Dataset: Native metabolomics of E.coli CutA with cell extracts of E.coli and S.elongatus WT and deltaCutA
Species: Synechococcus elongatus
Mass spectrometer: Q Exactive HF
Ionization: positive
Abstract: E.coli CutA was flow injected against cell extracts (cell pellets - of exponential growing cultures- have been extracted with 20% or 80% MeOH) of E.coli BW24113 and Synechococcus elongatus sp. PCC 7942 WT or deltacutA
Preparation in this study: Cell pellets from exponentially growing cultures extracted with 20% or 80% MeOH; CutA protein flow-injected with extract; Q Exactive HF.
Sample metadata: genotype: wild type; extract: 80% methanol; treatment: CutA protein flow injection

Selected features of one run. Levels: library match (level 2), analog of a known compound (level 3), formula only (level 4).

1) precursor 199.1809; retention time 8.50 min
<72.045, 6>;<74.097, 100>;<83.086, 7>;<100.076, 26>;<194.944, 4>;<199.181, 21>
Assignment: Ion C11H23N2O+, likely [M+H]+ of C11H22N2O; structure open. Likely class: Organic carbonic acids and derivatives.
Peaks:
- 72.045 C3H6NO+ (loss of C8H17N)
- 74.097 C4H12N+ (loss of C7H11NO)
- 83.086 C6H11+ (loss of C5H12N2O)
- 100.076 C5H10NO+ (loss of C6H13N)
- 199.181 C11H23N2O+ precursor
Chance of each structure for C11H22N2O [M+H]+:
- 3-cyclohexyl-1,1-diethylurea, CCN(CC)C(=O)NC1CCCCC1: 0.20
- something else: 0.80

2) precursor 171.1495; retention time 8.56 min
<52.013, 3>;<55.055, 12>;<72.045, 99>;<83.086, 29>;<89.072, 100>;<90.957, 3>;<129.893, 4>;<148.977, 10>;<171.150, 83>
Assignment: Ion C9H19N2O+, likely [M+H]+ of C9H18N2O; structure open.
Peaks:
- 55.055 C4H7+ (loss of C5H12N2O)
- 72.045 C3H6NO+ (loss of C6H13N)
- 83.086 C6H11+ (loss of C3H8N2O)
- 89.072 C3H9N2O+ (loss of C6H10)
- 171.150 C9H19N2O+ precursor
Chance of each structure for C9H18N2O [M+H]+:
- 3-Cyclohexyl-1,1-dimethylurea, CN(C)C(=O)NC1CCCCC1: 0.28
- something else: 0.72

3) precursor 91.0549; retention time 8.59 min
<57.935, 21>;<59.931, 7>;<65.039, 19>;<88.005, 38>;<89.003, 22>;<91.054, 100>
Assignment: Unknown.

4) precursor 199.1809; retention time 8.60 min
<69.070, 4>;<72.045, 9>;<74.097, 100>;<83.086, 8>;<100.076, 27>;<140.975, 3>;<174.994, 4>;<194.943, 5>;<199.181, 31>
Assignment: Ion C11H23N2O+, likely [M+H]+ of C11H22N2O; structure open. Likely class: Organic carbonic acids and derivatives.
Peaks:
- 72.045 C3H6NO+ (loss of C8H17N)
- 74.097 C4H12N+ (loss of C7H11NO)
- 83.086 C6H11+ (loss of C5H12N2O)
- 100.076 C5H10NO+ (loss of C6H13N)
- 199.181 C11H23N2O+ precursor
Chance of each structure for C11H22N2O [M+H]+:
- 3-cyclohexyl-1,1-diethylurea, CCN(CC)C(=O)NC1CCCCC1: 0.20
- something else: 0.80

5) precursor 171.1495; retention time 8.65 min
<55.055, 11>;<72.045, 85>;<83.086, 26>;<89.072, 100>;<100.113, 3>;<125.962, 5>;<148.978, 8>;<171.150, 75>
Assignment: Ion C9H19N2O+, likely [M+H]+ of C9H18N2O; structure open.
Peaks:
- 55.055 C4H7+ (loss of C5H12N2O)
- 72.045 C3H6NO+ (loss of C6H13N)
- 83.086 C6H11+ (loss of C3H8N2O)
- 89.072 C3H9N2O+ (loss of C6H10)
- 171.150 C9H19N2O+ precursor
Chance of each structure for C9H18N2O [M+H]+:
- 3-Cyclohexyl-1,1-dimethylurea, CN(C)C(=O)NC1CCCCC1: 0.28
- something else: 0.72

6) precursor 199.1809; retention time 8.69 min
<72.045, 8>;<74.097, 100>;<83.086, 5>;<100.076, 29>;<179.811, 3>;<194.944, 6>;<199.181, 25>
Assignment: Ion C11H23N2O+, likely [M+H]+ of C11H22N2O; structure open.
Peaks:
- 72.045 C3H6NO+ (loss of C8H17N)
- 74.097 C4H12N+ (loss of C7H11NO)
- 83.086 C6H11+ (loss of C5H12N2O)
- 100.076 C5H10NO+ (loss of C6H13N)
- 199.181 C11H23N2O+ precursor
Chance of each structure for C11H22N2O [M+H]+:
- 3-cyclohexyl-1,1-diethylurea, CCN(CC)C(=O)NC1CCCCC1: 0.20
- something else: 0.80

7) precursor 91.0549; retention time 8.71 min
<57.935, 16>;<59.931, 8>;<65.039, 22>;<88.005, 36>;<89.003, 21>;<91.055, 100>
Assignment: No confident match or formula.

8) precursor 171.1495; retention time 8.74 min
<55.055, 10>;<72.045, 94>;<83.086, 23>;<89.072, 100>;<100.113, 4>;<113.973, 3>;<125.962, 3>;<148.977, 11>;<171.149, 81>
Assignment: Ion C9H19N2O+, likely [M+H]+ of C9H18N2O; structure open.
Peaks:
- 55.055 C4H7+ (loss of C5H12N2O)
- 72.045 C3H6NO+ (loss of C6H13N)
- 83.086 C6H11+ (loss of C3H8N2O)
- 89.072 C3H9N2O+ (loss of C6H10)
- 100.113 C6H14N+ (loss of C3H5NO)
- 171.149 C9H19N2O+ precursor
Chance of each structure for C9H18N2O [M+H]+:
- 3-Cyclohexyl-1,1-dimethylurea, CN(C)C(=O)NC1CCCCC1: 0.28
- something else: 0.72

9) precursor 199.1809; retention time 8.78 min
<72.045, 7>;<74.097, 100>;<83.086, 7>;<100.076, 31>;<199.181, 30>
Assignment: Ion C11H23N2O+, likely [M+H]+ of C11H22N2O; structure open. Likely class: Organic carbonic acids and derivatives.
Peaks:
- 72.045 C3H6NO+ (loss of C8H17N)
- 74.097 C4H12N+ (loss of C7H11NO)
- 83.086 C6H11+ (loss of C5H12N2O)
- 100.076 C5H10NO+ (loss of C6H13N)
- 199.181 C11H23N2O+ precursor
Chance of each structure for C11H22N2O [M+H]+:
- 3-cyclohexyl-1,1-diethylurea, CCN(CC)C(=O)NC1CCCCC1: 0.20
- something else: 0.80

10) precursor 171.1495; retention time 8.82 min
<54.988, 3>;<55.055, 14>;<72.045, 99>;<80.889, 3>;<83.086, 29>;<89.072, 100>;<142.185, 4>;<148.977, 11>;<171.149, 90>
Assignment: Ion C9H19N2O+, likely [M+H]+ of C9H18N2O; structure open.
Peaks:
- 55.055 C4H7+ (loss of C5H12N2O)
- 72.045 C3H6NO+ (loss of C6H13N)
- 83.086 C6H11+ (loss of C3H8N2O)
- 89.072 C3H9N2O+ (loss of C6H10)
- 171.149 C9H19N2O+ precursor
Chance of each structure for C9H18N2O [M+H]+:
- 3-Cyclohexyl-1,1-dimethylurea, CN(C)C(=O)NC1CCCCC1: 0.28
- something else: 0.72

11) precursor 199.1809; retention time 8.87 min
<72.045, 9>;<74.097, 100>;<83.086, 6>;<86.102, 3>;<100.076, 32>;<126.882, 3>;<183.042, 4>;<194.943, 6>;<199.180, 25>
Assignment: Ion C11H23N2O+, likely [M+H]+ of C11H22N2O; structure open. Likely class: Organic carbonic acids and derivatives.
Peaks:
- 72.045 C3H6NO+ (loss of C8H17N)
- 74.097 C4H12N+ (loss of C7H11NO)
- 83.086 C6H11+ (loss of C5H12N2O)
- 100.076 C5H10NO+ (loss of C6H13N)
- 199.180 C11H23N2O+ precursor
Chance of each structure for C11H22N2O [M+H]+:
- 3-cyclohexyl-1,1-diethylurea, CCN(CC)C(=O)NC1CCCCC1: 0.20
- something else: 0.80

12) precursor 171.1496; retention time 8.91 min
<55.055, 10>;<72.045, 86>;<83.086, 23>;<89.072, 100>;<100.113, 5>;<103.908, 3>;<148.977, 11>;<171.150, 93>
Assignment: Ion C9H19N2O+, likely [M+H]+ of C9H18N2O; structure open.
Peaks:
- 55.055 C4H7+ (loss of C5H12N2O)
- 72.045 C3H6NO+ (loss of C6H13N)
- 83.086 C6H11+ (loss of C3H8N2O)
- 89.072 C3H9N2O+ (loss of C6H10)
- 100.113 C6H14N+ (loss of C3H5NO)
- 171.150 C9H19N2O+ precursor
Chance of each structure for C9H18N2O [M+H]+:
- 3-Cyclohexyl-1,1-dimethylurea, CN(C)C(=O)NC1CCCCC1: 0.28
- something else: 0.72

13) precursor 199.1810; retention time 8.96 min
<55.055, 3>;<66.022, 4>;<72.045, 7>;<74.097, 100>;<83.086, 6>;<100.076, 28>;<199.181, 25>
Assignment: Ion C11H23N2O+, likely [M+H]+ of C11H22N2O; structure open. Likely class: Organic carbonic acids and derivatives.
Peaks:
- 72.045 C3H6NO+ (loss of C8H17N)
- 74.097 C4H12N+ (loss of C7H11NO)
- 83.086 C6H11+ (loss of C5H12N2O)
- 100.076 C5H10NO+ (loss of C6H13N)
- 199.181 C11H23N2O+ precursor
Chance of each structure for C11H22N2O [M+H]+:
- 3-cyclohexyl-1,1-diethylurea, CCN(CC)C(=O)NC1CCCCC1: 0.20
- something else: 0.80

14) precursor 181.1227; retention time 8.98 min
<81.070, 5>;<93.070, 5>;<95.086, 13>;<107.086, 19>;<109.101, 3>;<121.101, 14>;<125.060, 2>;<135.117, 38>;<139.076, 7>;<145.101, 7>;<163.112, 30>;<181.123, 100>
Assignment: Level 2: Dihydroactinidiolide | C11H16O2 | [M+H]+ | CC1(C)CCCC2(C)OC(=O)C=C12.
Peaks:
- 81.070 C6H9+ (loss of C5H8O2)
- 93.070 C7H9+ (loss of C4H8O2)
- 95.086 C7H11+ (loss of C4H6O2)
- 107.086 C8H11+ (loss of C3H6O2)
- 109.101 C8H13+ (loss of C3H4O2)
- 121.101 C9H13+ (loss of C2H4O2)
- 125.060 C7H9O2+ (loss of C4H8)
- 135.117 C10H15+ (loss of CH2O2)
- 139.076 C8H11O2+ (loss of C3H6)
- 145.101 C11H13+ (loss of 2 H2O)
- 163.112 C11H15O+ (loss of H2O)
- 181.123 C11H17O2+ precursor

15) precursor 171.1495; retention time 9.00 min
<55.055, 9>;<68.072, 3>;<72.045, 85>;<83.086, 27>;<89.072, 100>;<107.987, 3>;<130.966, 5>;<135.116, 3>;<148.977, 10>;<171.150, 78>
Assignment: Ion C9H19N2O+, likely [M+H]+ of C9H18N2O; structure open.
Peaks:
- 55.055 C4H7+ (loss of C5H12N2O)
- 72.045 C3H6NO+ (loss of C6H13N)
- 83.086 C6H11+ (loss of C3H8N2O)
- 89.072 C3H9N2O+ (loss of C6H10)
- 171.150 C9H19N2O+ precursor
Chance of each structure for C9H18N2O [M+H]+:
- 3-Cyclohexyl-1,1-dimethylurea, CN(C)C(=O)NC1CCCCC1: 0.28
- something else: 0.72

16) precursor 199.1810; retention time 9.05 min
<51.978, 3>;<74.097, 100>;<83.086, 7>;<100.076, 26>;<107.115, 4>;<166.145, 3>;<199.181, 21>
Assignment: Ion C11H23N2O+, likely [M+H]+ of C11H22N2O; structure open. Likely class: Organic carbonic acids and derivatives.
Peaks:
- 74.097 C4H12N+ (loss of C7H11NO)
- 83.086 C6H11+ (loss of C5H12N2O)
- 100.076 C5H10NO+ (loss of C6H13N)
- 199.181 C11H23N2O+ precursor
Chance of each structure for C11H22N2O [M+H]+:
- 3-cyclohexyl-1,1-diethylurea, CCN(CC)C(=O)NC1CCCCC1: 0.20
- something else: 0.80

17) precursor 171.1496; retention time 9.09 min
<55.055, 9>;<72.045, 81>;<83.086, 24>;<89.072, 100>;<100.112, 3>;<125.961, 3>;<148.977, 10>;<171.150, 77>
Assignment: Ion C9H19N2O+, likely [M+H]+ of C9H18N2O; structure open.
Peaks:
- 55.055 C4H7+ (loss of C5H12N2O)
- 72.045 C3H6NO+ (loss of C6H13N)
- 83.086 C6H11+ (loss of C3H8N2O)
- 89.072 C3H9N2O+ (loss of C6H10)
- 171.150 C9H19N2O+ precursor
Chance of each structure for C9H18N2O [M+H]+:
- 3-Cyclohexyl-1,1-dimethylurea, CN(C)C(=O)NC1CCCCC1: 0.28
- something else: 0.72

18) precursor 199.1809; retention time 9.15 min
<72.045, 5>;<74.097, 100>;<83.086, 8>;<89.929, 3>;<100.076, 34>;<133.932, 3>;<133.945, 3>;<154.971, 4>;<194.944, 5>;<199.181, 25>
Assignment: Ion C11H23N2O+, likely [M+H]+ of C11H22N2O; structure open. Likely class: Organic carbonic acids and derivatives.
Peaks:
- 72.045 C3H6NO+ (loss of C8H17N)
- 74.097 C4H12N+ (loss of C7H11NO)
- 83.086 C6H11+ (loss of C5H12N2O)
- 100.076 C5H10NO+ (loss of C6H13N)
- 199.181 C11H23N2O+ precursor
Chance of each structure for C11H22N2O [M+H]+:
- 3-cyclohexyl-1,1-diethylurea, CCN(CC)C(=O)NC1CCCCC1: 0.20
- something else: 0.80

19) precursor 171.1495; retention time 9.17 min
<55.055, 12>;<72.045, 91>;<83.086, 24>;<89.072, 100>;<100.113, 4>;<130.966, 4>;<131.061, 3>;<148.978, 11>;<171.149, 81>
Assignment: Ion C9H19N2O+, likely [M+H]+ of C9H18N2O; structure open.
Peaks:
- 55.055 C4H7+ (loss of C5H12N2O)
- 72.045 C3H6NO+ (loss of C6H13N)
- 83.086 C6H11+ (loss of C3H8N2O)
- 89.072 C3H9N2O+ (loss of C6H10)
- 171.149 C9H19N2O+ precursor
Chance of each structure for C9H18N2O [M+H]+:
- 3-Cyclohexyl-1,1-dimethylurea, CN(C)C(=O)NC1CCCCC1: 0.28
- something else: 0.72

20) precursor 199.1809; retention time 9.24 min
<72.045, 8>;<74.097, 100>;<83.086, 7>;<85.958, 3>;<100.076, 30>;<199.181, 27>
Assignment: Ion C11H23N2O+, likely [M+H]+ of C11H22N2O; structure open. Likely class: Organic carbonic acids and derivatives.
Peaks:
- 72.045 C3H6NO+ (loss of C8H17N)
- 74.097 C4H12N+ (loss of C7H11NO)
- 83.086 C6H11+ (loss of C5H12N2O)
- 100.076 C5H10NO+ (loss of C6H13N)
- 199.181 C11H23N2O+ precursor
Chance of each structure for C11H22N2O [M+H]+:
- 3-cyclohexyl-1,1-diethylurea, CCN(CC)C(=O)NC1CCCCC1: 0.20
- something else: 0.80
